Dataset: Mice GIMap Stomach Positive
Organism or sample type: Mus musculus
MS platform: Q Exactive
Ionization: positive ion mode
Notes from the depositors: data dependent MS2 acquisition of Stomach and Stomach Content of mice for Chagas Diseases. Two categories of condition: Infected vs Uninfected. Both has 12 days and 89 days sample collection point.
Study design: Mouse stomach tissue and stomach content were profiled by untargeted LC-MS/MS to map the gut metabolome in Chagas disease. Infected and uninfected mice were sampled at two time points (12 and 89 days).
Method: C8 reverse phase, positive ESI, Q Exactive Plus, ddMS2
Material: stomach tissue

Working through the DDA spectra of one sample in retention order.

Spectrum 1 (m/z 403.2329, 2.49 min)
70.0651(0.065) C4H8N+; 86.0962(0.373) C5H12N+; 130.0649(0.748) C9H8N+; 132.0805(0.392) C9H10N+; 142.0649(0.073) C10H8N+; 144.0806(0.081) C10H10N+; 146.1173(0.269) C7H16NO2+; 158.0961(0.389) C11H12N+; 159.0913(1.000) C10H11N2+; 170.0597(0.521) C11H8NO+; 185.1069(0.096) C12H13N2+; 187.0865(0.066) C11H11N2O+; 213.1017(0.152) C13H13N2O+; 217.1543(0.103) C10H21N2O3+; 230.1284(0.365) C13H16N3O+; 241.0967(0.164) C14H13N2O2+; 258.1233(0.546) C14H16N3O2+; 386.2068(0.118) C21H28N3O4+
Annotation: Ion C21H31N4O4+, likely [M+H]+ of C21H30N4O4; structure open. Class: Polypeptides. Estimated probability 1.00.
Structure candidates for C21H30N4O4 [M+H]+, most likely first: COC(=O)C(CC(C)C)NC(=O)C(C)NC(=O)C(N)Cc1c[nH]c2ccccc12 (0.43) | not listed (0.57)

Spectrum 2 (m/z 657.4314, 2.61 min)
70.0651(0.111) C4H8N+; 86.0962(0.631) C5H12N+; 130.0649(0.096) C9H8N+; 132.0805(0.190) C9H10N+; 141.1019(0.062) C7H13N2O+; 144.0804(0.061) C10H10N+; 159.0913(1.000) C10H11N2+; 170.0596(0.055) C11H8NO+; 187.0863(0.074) C11H11N2O+; 199.1801(0.104) C11H23N2O+; 227.1753(0.081) C12H23N2O2+; 255.1486(0.060) C16H19N2O+; 272.1752(0.154) C16H22N3O+; 300.1699(0.167) C17H22N3O2+; 368.2322(0.051) C22H30N3O2+; 413.2537(0.312) C23H33N4O3+; 431.2644(0.058) C23H35N4O4+; 526.3380(0.068) C29H44N5O4+
Annotation: Ion C35H57N6O6+, likely [M+H]+ of C35H56N6O6; structure open. Estimated probability 0.99.

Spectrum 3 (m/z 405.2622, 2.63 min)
81.0689(0.174) C6H9+; 93.0697(0.182) C7H9+; 95.0853(0.174) C7H11+; 97.0646(0.293) C6H9O+; 105.0697(0.181) C8H9+; 107.0853(0.163) C8H11+; 119.0853(0.168) C9H11+; 145.1008(0.177) C11H13+; 157.1009(0.144) C12H13+; 209.1321(0.254) C16H17+; 241.1583(0.164) C17H21O+; 253.1582(0.172); 268.1817(0.160) C19H24O+•; 333.2205(0.311) C24H29O+; 351.2310(0.652) C24H31O2+; 369.2415(1.000) C24H33O3+; 387.2522(0.848) C24H35O4+; 405.2631(0.722) C24H37O5+ precursor
Annotation: Ion C24H37O5+, likely [M+H]+ of C24H36O5; structure open. Class: Steroids and steroid derivatives. Estimated probability 0.82.
Structure candidates for C24H36O5 [M+H]+, most likely first: 12alpha-hydroxy-3,7-diketocholanic acid, CC(CCC(=O)O)C1CCC2C3C(=O)CC4CC(=O)CCC4(C)C3CC(O)C12C (0.15) | 3alpha,12alpha-Dihydroxy-6-oxo-5beta-chol-7-en-24-oic Acid, CC(CCC(=O)O)C1CCC2C3=CC(=O)C4CC(O)CCC4(C)C3CC(O)C21C (0.09) | 6,7-diketolithocholic acid, CC(CCC(=O)O)C1CCC2C3C(=O)C(=O)C4CC(O)CCC4(C)C3CCC12C (0.04) | 3alpha-Hydroxy-1,7-dioxo-5beta-cholan-24-oic Acid, CC(CCC(=O)O)C1CCC2C3C(=O)CC4CC(O)CC(=O)C4(C)C3CCC12C (0.04) | 2beta,3beta-Dihydroxy-6-oxo-5alpha-chol-7-en-24-oic acid, CC(CCC(=O)O)C1CCC2C3=CC(=O)C4CC(O)C(O)CC4(C)C3CCC21C (0.03) | not listed (0.65)

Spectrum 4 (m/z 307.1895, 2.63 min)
55.0545(0.066) C4H7+; 67.0542(0.104) C5H7+; 79.0541(0.062) C6H7+; 81.0697(0.133) C6H9+; 91.0541(0.089) C7H7+; 93.0697(0.086) C7H9+; 95.0854(0.168) C7H11+; 105.0697(0.097) C8H9+; 119.0853(0.065) C9H11+; 123.0802(0.108) C8H11O+; 147.0438(0.202) C9H7O2+; 151.0751(1.000) C9H11O2+; 177.0905(0.063) C11H13O2+; 191.1063(0.168) C12H15O2+; 247.1324(0.127) C15H19O3+; 271.1688(0.111) C18H23O2+; 289.1796(0.209) C18H25O3+; 307.1909(0.062) C18H27O4+ precursor
Annotation: The ion is C18H27O4+. Estimated probability 1.00.

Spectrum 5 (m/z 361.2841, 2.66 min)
67.0542(0.273) C5H7+; 69.0698(0.102) C5H9+; 72.0807(0.443) C4H10N+; 79.0541(0.065) C6H7+; 81.0697(0.257) C6H9+; 91.0540(0.070) C7H7+; 93.0697(0.064) C7H9+; 95.0853(0.070) C7H11+; 105.0697(0.070) C8H9+; 129.0696(0.073) C10H9+; 147.0800(0.114) C10H11O+; 163.0751(0.083) C10H11O2+; 175.0750(0.074) C11H11O2+; 245.1895(0.073) C17H25O+; 273.1847(0.076) C18H25O2+; 290.2107(0.089) C18H28NO2+; 344.2575(0.283) C22H34NO2+; 361.2839(1.000) C22H37N2O2+ precursor
Annotation: Tentative composition C22H37N2O2+. Estimated probability 0.52.

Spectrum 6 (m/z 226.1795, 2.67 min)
55.0544(0.215) C4H7+; 67.0542(0.393) C5H7+; 69.0698(0.240) C5H9+; 76.0392(0.323) C2H6NO2+; 81.0697(0.539) C6H9+; 83.0854(0.198) C6H11+; 93.0697(0.167) C7H9+; 95.0853(0.227) C7H11+; 107.0853(0.220) C8H11+; 109.1010(1.000) C8H13+; 121.1009(0.119) C9H13+; 123.1165(0.292) C9H15+; 151.1115(0.130) C10H15O+; 163.1476(0.151) C12H19+; 180.1381(0.128) C11H18NO+; 180.1742(0.338) C12H22N+; 208.1691(0.156) C13H22NO+; 226.1801(0.643) C13H24NO2+ precursor
Annotation: The ion is C13H24NO2+. Estimated probability 0.99.

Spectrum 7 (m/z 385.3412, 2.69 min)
55.0545(0.165) C4H7+; 67.0542(0.173) C5H7+; 69.0698(0.108) C5H9+; 70.0650(0.047) C4H8N+; 72.0807(0.988) C4H10N+; 79.0541(0.093) C6H7+; 81.0698(0.179) C6H9+; 83.0854(0.059) C6H11+; 93.0697(0.106) C7H9+; 95.0854(0.188) C7H11+; 98.0599(0.057) C5H8NO+; 107.0853(0.069) C8H11+; 109.1010(0.085) C8H13+; 121.1009(0.088) C9H13+; 135.1166(0.063) C10H15+; 350.3044(0.525) C22H40NO2+; 367.3310(1.000) C22H43N2O2+; 385.3416(0.897) C22H45N2O3+ precursor
Annotation: Ion C22H45N2O3+, likely [M+H]+ of C22H44N2O3; structure open. Estimated probability 0.99.

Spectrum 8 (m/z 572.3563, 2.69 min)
81.0697(0.192) C6H9+; 91.0540(0.234) C7H7+ benzyl/tropylium; 93.0697(0.182); 95.0854(0.203) C7H11+; 105.0696(0.208) C8H9+; 119.0488(0.195) C8H7O+; 119.0853(0.205) C9H11+; 123.0438(0.226) C7H7O2+; 136.0755(1.000) C8H10NO+ tyrosine immonium; 145.1010(0.188) C11H13+; 165.0544(0.552) C9H9O3+ from *C(Cc1ccc(O)cc1)C(=O)O; 182.0808(0.856) C9H12NO3+ from *NC(Cc1ccc(O)cc1)C(=O)O; 209.1321(0.330) C16H17+; 213.1629(0.183) C16H21+; 227.1425(0.190) C16H19O+; 319.2412(0.292) C24H31+; 337.2518(0.759) C24H33O+; 518.3254(0.987) C33H44NO4+
Annotation: Putatively Tyr-CA (C33H49NO7, [M+H]+): CC(CCC(=O)NC(Cc1ccc(O)cc1)C(=O)O)C1CCC2C3C(O)CC4CC(O)CCC4(C)C3CC(O)C12C

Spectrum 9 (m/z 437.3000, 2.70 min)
55.0545(0.223) C4H7+; 81.0697(0.089) C6H9+; 83.0854(0.110) C6H11+; 84.0806(0.321) C5H10N+; 97.1010(0.218) C7H13+; 107.0852(0.091) C8H11+; 125.0958(0.130) C8H13O+; 134.0961(0.103) C9H12N+; 138.1275(0.105) C9H16N+; 204.1743(0.939) C14H22N+; 222.1849(0.071) C14H24NO+; 267.2061(0.661) C15H27N2O2+; 276.1953(0.415) C17H26NO2+; 321.2171(0.086) C18H29N2O3+; 339.2271(0.221) C18H31N2O4+; 374.2681(0.071) C23H36NO3+; 419.2891(0.161) C24H39N2O4+; 437.2998(1.000) C24H41N2O5+ precursor
Annotation: Tentative composition C24H41N2O5+. Estimated probability 0.64.

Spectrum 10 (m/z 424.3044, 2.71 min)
55.0545(0.084) C4H7+; 67.0543(0.114) C5H7+; 81.0697(0.129) C6H9+; 91.0542(0.095) C7H7+; 93.0698(0.142) C7H9+; 95.0853(0.166) C7H11+; 105.0695(0.190) C8H9+; 107.0857(0.106) C8H11+; 119.0853(0.109) C9H11+; 120.0805(0.121); 126.0217(0.070); 145.1013(0.105) C11H13+; 157.1011(0.102) C12H13+; 159.1168(0.080) C12H15+; 335.2367(0.110) C24H31O+; 353.2469(0.361) C24H33O2+; 371.2574(1.000) C24H35O3+; 406.2668(0.135)
Annotation: The ion is C24H42NO5+. Class: Steroids and steroid derivatives. Estimated probability 1.00.

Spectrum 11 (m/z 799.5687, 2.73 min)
81.0696(0.115) C6H9+; 93.0695(0.096) C7H9+; 95.0851(0.116) C7H11+; 105.0695(0.148) C8H9+; 107.0851(0.127) C8H11+; 119.0851(0.141) C9H11+; 131.0850(0.080) C10H11+; 133.1007(0.104) C10H13+; 145.1006(0.153) C11H13+; 147.1162(0.089) C11H15+; 157.1006(0.077) C12H13+; 159.1162(0.133) C12H15+; 171.1161(0.063) C13H15+; 185.1318(0.073) C14H17+; 199.1474(0.094) C15H19+; 213.1630(0.123) C16H21+; 355.2616(1.000) C24H35O2+; 373.2720(0.563) C24H37O3+
Annotation: The ion is C48H79O9+. This ion alone may not settle the call. Estimated probability 0.91.

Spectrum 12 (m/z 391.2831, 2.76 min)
81.0698(0.114) C6H9+; 93.0697(0.112) C7H9+; 95.0853(0.122) C7H11+; 105.0696(0.175) C8H9+; 107.0853(0.118) C8H11+; 119.0853(0.122) C9H11+; 121.1010(0.064) C9H13+; 131.0853(0.077) C10H11+; 133.1009(0.127) C10H13+; 145.1008(0.117) C11H13+; 147.1166(0.111) C11H15+; 149.0230(0.142); 159.1164(0.147) C12H15+; 161.1320(0.075) C12H17+; 213.1633(0.144) C16H21+; 337.2516(0.104) C24H33O+; 355.2623(1.000) C24H35O2+; 373.2724(0.182) C24H37O3+
Annotation: Putatively cholic acid (C24H40O5, [M+H-H2O]+): CC(CCC(=O)O)C1CCC2C3C(O)CC4CC(O)CCC4(C)C3CC(O)C12C

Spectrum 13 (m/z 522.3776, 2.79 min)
81.0697(0.147) C6H9+; 86.0963(0.943) C5H12N+; 93.0698(0.129) C7H9+; 95.0854(0.140) C7H11+; 105.0697(0.149) C8H9+; 107.0854(0.147) C8H11+; 114.0660(0.463); 119.0854(0.150) C9H11+; 132.1017(0.612) C6H14NO2+; 145.1009(0.130) C11H13+; 148.0036(0.160); 209.1321(0.297) C16H17+; 213.1631(0.145) C16H21+; 227.1428(0.143) C16H19O+; 319.2416(0.226); 337.2518(0.504); 468.3463(1.000) C30H46NO3+; 486.3586(0.182) C30H48NO4+
Annotation: Leucocholic acid, CC(C)CC(NC(=O)CCC(C)C1CCC2C3C(O)CC4CC(O)CCC4(C)C3CC(O)C12C)C(=O)O or a close isomer (C30H51NO6, [M+H]+). Class: Steroids and steroid derivatives. Estimated probability 0.91.

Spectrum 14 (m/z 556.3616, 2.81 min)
81.0698(0.105) C6H9+; 91.0540(0.100); 93.0697(0.107) C7H9+ from *Cc1ccccc1; 95.0854(0.116) C7H11+; 105.0697(0.148) C8H9+; 107.0854(0.103) C8H11+; 119.0852(0.124) C9H11+; 120.0806(1.000) C8H10N+ phenylalanine immonium; 133.1010(0.089) C10H13+; 145.1010(0.116) C11H13+; 159.1165(0.095) C12H15+; 166.0860(0.540) C9H12NO2+ from *NC(Cc1ccccc1)C(=O)O; 209.1322(0.196) C16H17+; 213.1635(0.095) C16H21+; 319.2413(0.168) C24H31+; 337.2519(0.414) C24H33O+; 502.3321(0.527) C33H44NO3+; 520.3428(0.137) C33H46NO4+
Annotation: C33H49NO6, seen as [M+H]+. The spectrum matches Phe-CA, CC(CCC(=O)NC(Cc1ccccc1)C(=O)O)C1CCC2C3C(O)CC4CC(O)CCC4(C)C3CC(O)C12C (MSI level 2).

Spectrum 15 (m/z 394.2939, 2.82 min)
55.0545(0.042) C4H7+; 57.0337(0.030); 57.0701(0.066) C4H9+; 60.0810(0.170) C3H10N+; 67.0543(0.101) C5H7+; 69.0699(0.054) C5H9+; 79.0542(0.069) C6H7+; 81.0698(0.091) C6H9+; 85.0283(1.000) C4H5O2+; 91.0541(0.036); 93.0697(0.113) C7H9+; 95.0854(0.075) C7H11+; 107.0852(0.066) C8H11+; 109.1010(0.032); 121.1010(0.045) C9H13+; 144.1017(0.038); 377.2619(0.299); 394.2945(0.775) C23H40NO4+ precursor
Annotation: Lipid: CAR 16:3 (C23H39NO4, [M+H]+).

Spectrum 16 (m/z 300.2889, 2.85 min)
55.0556(0.089); 56.0508(0.073); 57.0712(0.111); 60.0457(0.053); 62.0613(0.063); 67.0555(0.097); 69.0711(0.108); 71.0868(0.056); 79.0555(0.045); 81.0711(0.086); 83.0867(0.067); 93.0712(0.057); 95.0868(0.089); 97.1025(0.051); 244.2630(0.143) C15H34NO+; 252.2682(0.087) C17H34N+; 264.2686(0.069) C18H34N+; 282.2786(1.000) C18H36NO+
Annotation: The ion is C18H38NO2+. Estimated probability 1.00.

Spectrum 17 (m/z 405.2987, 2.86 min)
67.0542(0.109) C5H7+; 81.0697(0.198) C6H9+; 93.0697(0.161) C7H9+; 95.0853(0.212) C7H11+; 105.0696(0.268) C8H9+; 107.0853(0.183) C8H11+; 119.0852(0.192) C9H11+; 131.0852(0.118) C10H11+; 133.1009(0.195) C10H13+; 145.1008(0.174) C11H13+; 147.1164(0.161) C11H15+; 157.1008(0.104) C12H13+; 159.1164(0.238) C12H15+; 161.1321(0.110) C12H17+; 213.1633(0.176) C16H21+; 337.2519(0.149) C24H33O+; 369.2777(1.000) C25H37O2+; 387.2885(0.288) C25H39O3+
Annotation: The ion is C25H41O4+. Class: Steroids and steroid derivatives. Estimated probability 1.00.

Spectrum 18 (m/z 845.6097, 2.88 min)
81.0697(0.118) C6H9+; 93.0696(0.091) C7H9+; 95.0853(0.124) C7H11+; 105.0696(0.130) C8H9+; 107.0852(0.111) C8H11+; 115.0750(0.086) C6H11O2+; 119.0852(0.116) C9H11+; 133.1008(0.103) C10H13+; 145.1007(0.132) C11H13+; 157.1007(0.087) C12H13+; 159.1163(0.122) C12H15+; 199.1476(0.103) C15H19+; 213.1632(0.123) C16H21+; 227.1427(0.084) C16H19O+; 319.2411(0.083) C24H31+; 337.2516(0.124) C24H33O+; 369.2775(1.000) C25H37O2+; 387.2880(0.716) C25H39O3+
Annotation: The ion is C50H85O10+. Estimated probability 0.97.
Structure candidates for C25H42O5 [2M+H]+, most likely first: Cholic Acid, Methyl Ester, COC(=O)CCC(C)C1CCC2C3C(O)CC4CC(O)CCC4(C)C3CC(O)C12C (0.30) | COC(=O)CCC(C)C1(O)CCC2C3C(O)CC4CC(O)CCC4(C)C3CCC21C (0.03) | not listed (0.67)

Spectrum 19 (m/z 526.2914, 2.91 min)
55.0545(0.068) C4H7+; 57.0337(0.058) C3H5O+; 67.0542(0.325) C5H7+; 72.0807(0.058) C4H10N+; 79.0541(0.307) C6H7+; 81.0697(0.177) C6H9+; 86.0962(0.167) C5H12N+; 91.0540(0.326) C7H7+; 93.0697(0.245) C7H9+; 95.0853(0.123) C7H11+; 98.9840(0.066) H4O4P+; 105.0697(0.187) C8H9+; 107.0853(0.092) C8H11+; 117.0696(0.105) C9H9+; 119.0854(0.111) C9H11+; 131.0853(0.094) C10H11+; 341.3040(0.076) C21H41O3+; 385.2727(1.000) C25H37O3+
Annotation: The ion is C27H45NO7P+. Class: Glycerophospholipids. Estimated probability 1.00.

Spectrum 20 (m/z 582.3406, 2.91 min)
81.0697(0.038); 86.0963(0.055) C5H12N+; 88.0392(0.047) C3H6NO2+; 95.0854(0.033); 104.1068(0.123) C5H14NO+; 146.0597(1.000) C9H8NO+; 174.0546(0.153) C10H8NO2+; 192.0651(0.445) C10H10NO3+; 297.1630(0.053) C23H21+; 343.1683(0.038); 355.2623(0.160) C24H35O2+; 397.3673(0.051)
Annotation: Ion C34H48NO7+, likely [M+H]+ of C34H47NO7; structure open. Class: Steroids and steroid derivatives. Estimated probability 0.96.
Structure candidates for C34H47NO7 [M+H]+, most likely first: CC(CCC(=O)O)C1CCC2C3C(O)CC4CC(OC(=O)CC5C(=O)Nc6ccccc65)CCC4(C)C3CC(O)C12C (in silico) (0.17) | not listed (0.83)

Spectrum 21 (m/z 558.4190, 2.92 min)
57.0701(0.200) C4H9+; 69.0699(0.035); 71.0855(0.333) C5H11+; 73.0647(0.077) C4H9O+; 85.1010(0.190) C6H13+; 86.0963(0.038); 87.0439(0.061) C4H7O2+; 89.0595(1.000) C4H9O2+; 104.1068(0.065); 117.0908(0.072) C6H13O2+; 133.0857(0.498) C6H13O3+; 177.1118(0.173) C8H17O4+; 215.2002(0.114) C13H27O2+; 221.1382(0.047) C10H21O5+; 259.2262(0.074) C15H31O3+; 415.2534(0.057) C18H39O10+; 541.3935(0.128) C27H57O10+; 558.4197(0.031) C27H60NO10+ precursor
Annotation: The ion is C27H60NO10+. Class: Organooxygen compounds. Estimated probability 1.00.

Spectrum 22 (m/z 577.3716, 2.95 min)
69.0698(0.147) C5H9+; 79.0541(0.089) C6H7+; 81.0697(0.210) C6H9+; 85.0282(0.113) C4H5O2+; 93.0697(0.096) C7H9+; 95.0125(0.218) C5H3O2+; 95.0853(0.187) C7H11+; 97.0646(0.727) C6H9O+; 105.0696(0.090) C8H9+; 107.0853(0.106) C8H11+; 109.0646(0.696) C7H9O+; 123.0802(0.121) C8H11O+; 133.1009(0.093) C10H13+; 141.0179(1.000) C6H5O4+; 159.1164(0.091) C12H15+; 257.1894(0.207) C18H25O+; 383.3298(0.958) C27H43O+; 401.3403(0.514) C27H45O2+
Annotation: Ion C33H53O8+, likely [M+H]+ of C33H52O8; structure open. Class: Steroids and steroid derivatives. Estimated probability 0.94.

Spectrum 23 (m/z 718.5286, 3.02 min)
57.0701(0.366) C4H9+; 71.0854(0.211) C5H11+; 73.0647(0.084) C4H9O+; 85.1010(0.186) C6H13+; 86.0963(0.039); 87.0439(0.132) C4H7O2+; 89.0595(1.000) C4H9O2+; 97.1010(0.036); 117.0908(0.094) C6H13O2+; 130.0859(0.033); 131.0700(0.035); 133.0856(0.514) C6H13O3+; 177.1118(0.180) C8H17O4+; 184.0730(0.099); 221.1380(0.056) C10H21O5+; 243.2313(0.082) C15H31O2+; 287.2574(0.060) C17H35O3+
Annotation: Ion C35H76NO13+, likely [M+NH4]+ of C35H72O13; structure open. Class: Organooxygen compounds. Estimated probability 0.99.
Structure candidates for C35H72O13 [M+NH4]+, most likely first: CCCCCCCCCCCOCCOCCOCCOCCOCCOCCOCCOCCOCCOCCOCCOCCO (0.48) | not listed (0.52)

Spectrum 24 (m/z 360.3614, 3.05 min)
58.0653(0.343) C3H8N+; 91.0541(0.916) C7H7+; 119.0853(0.097) C9H11+; 268.2994(0.231) C18H38N+; 360.3616(1.000) C25H46N+ precursor
Annotation: Ion C25H46N+, likely [M]+ of C25H46N; structure open. Class: Benzene and substituted derivatives. Estimated probability 0.94.
Structure candidates for C25H46N [M]+, most likely first: (4-ethylphenyl)methyl-dimethyl-tetradecylazanium, CCCCCCCCCCCCCC[N+](C)(C)Cc1ccc(CC)cc1 (0.49) | Cetalkonium, CCCCCCCCCCCCCCCC[N+](C)(C)Cc1ccccc1 (0.13) | not listed (0.38)

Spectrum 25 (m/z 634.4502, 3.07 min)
57.0701(0.258) C4H9+ from *CCCC; 71.0854(0.396) C5H11+ from *CCCCC; 85.1010(0.197) C6H13+ from *CCCCCC; 87.0439(0.188) C4H7O2+; 89.0595(1.000) C4H9O2+ from *CCOCCO; 91.0540(0.122) C7H7+ benzyl/tropylium; 93.0696(0.092) C7H9+; 121.0645(0.270) C8H9O+; 131.0700(0.074) C6H11O3+; 133.0856(0.588) C6H13O3+ from *CCOCCOCCO; 135.0801(0.056) C9H11O+; 147.0800(0.112) C10H11O+; 165.0907(0.091) C10H13O2+; 177.1118(0.201) C8H17O4+ from *CCOCCOCCOCCO; 247.2051(0.196) C17H27O+ from *CCOc1ccc(CCCCCCCCC)cc1; 291.2312(0.283) C19H31O2+ from *CCOCCOc1ccc(CCCCCCCCC)cc1; 335.2570(0.093) C21H35O3+ from *CCOCCOCCOc1ccc(CCCCCCCCC)cc1; 617.4246(0.084) C33H61O10+
Annotation: Level 2: Nonoxynol-9 | C33H60O10 | [M+NH4]+ | CCCCCCCCCc1ccc(OCCOCCOCCOCCOCCOCCOCCOCCOCCO)cc1

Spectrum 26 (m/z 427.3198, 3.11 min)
67.0543(0.090) C5H7+; 81.0698(0.148) C6H9+; 93.0697(0.096) C7H9+; 95.0854(0.170) C7H11+; 105.0697(0.085) C8H9+; 107.0854(0.104) C8H11+; 109.1010(0.123) C8H13+; 119.0854(0.076) C9H11+; 123.0803(0.088) C8H11O+; 135.1166(0.091) C10H15+; 149.0959(0.303) C10H13O+; 151.0751(1.000) C9H11O2+; 165.0907(0.122) C10H13O2+; 191.1065(0.284) C12H15O2+; 205.1221(0.163) C13H17O2+; 356.2660(0.281); 374.2766(0.127); 427.3197(0.107) C28H43O3+ precursor
Annotation: The ion is C28H43O3+. Class: Prenol lipids. Estimated probability 1.00.
Structure candidates for C28H42O3 [M+H]+, most likely first: 13'-Hydroxy-gamma-tocotrienol, CC(=CCCC(C)=CCCC(C)=CCCC1(C)CCc2cc(O)c(C)c(C)c2O1)CO (0.17) | not listed (0.83)

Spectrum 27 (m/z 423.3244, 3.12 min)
67.0543(0.035); 69.0699(0.034); 81.0698(0.071) C6H9+; 93.0698(0.083) C7H9+; 95.0854(0.071) C7H11+; 105.0697(0.081) C8H9+; 107.0854(0.056) C8H11+; 109.1010(0.073) C8H13+; 119.0854(0.056) C9H11+; 121.1010(0.102) C9H13+; 133.1010(0.120) C10H13+; 145.1011(0.039); 147.1166(0.034); 149.0959(1.000) C10H13O+; 159.1166(0.049) C12H15+; 161.1321(0.032); 189.1271(0.295) C13H17O+; 201.1635(0.046) C15H21+
Annotation: The ion is C29H43O2+. Estimated probability 0.99.

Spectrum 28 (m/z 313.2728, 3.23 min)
55.0545(0.125) C4H7+; 57.0337(0.139) C3H5O+; 57.0701(0.413) C4H9+; 67.0543(0.188) C5H7+; 69.0699(0.115) C5H9+; 71.0855(0.264) C5H11+; 81.0698(0.210) C6H9+; 83.0854(0.112) C6H11+; 85.1010(0.116) C6H13+; 91.0541(0.093) C7H7+; 93.0697(0.085) C7H9+; 95.0854(0.243) C7H11+; 109.1011(0.121) C8H13+; 119.0854(0.121) C9H11+; 133.1011(0.207) C10H13+; 277.2166(0.114); 295.2270(0.146); 313.2726(1.000) C19H37O3+ precursor
Annotation: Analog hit: MG 12:0 | [M+H-H2O]+ | delta +56.0626 | +C4H8. (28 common, 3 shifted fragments) That gives C19H37O3+. Reads as C4H8 more (longer chain). Treat the relationship as a lead only.

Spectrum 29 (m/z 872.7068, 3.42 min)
71.0729(0.034); 86.0963(0.310) C5H12N+; 98.9840(0.041) H4O4P+; 124.9996(0.215) C2H6O4P+; 184.0731(1.000) C5H15NO4P+
Annotation: Level 3: PC 42:1 | C50H98NO8P | [M+H]+.
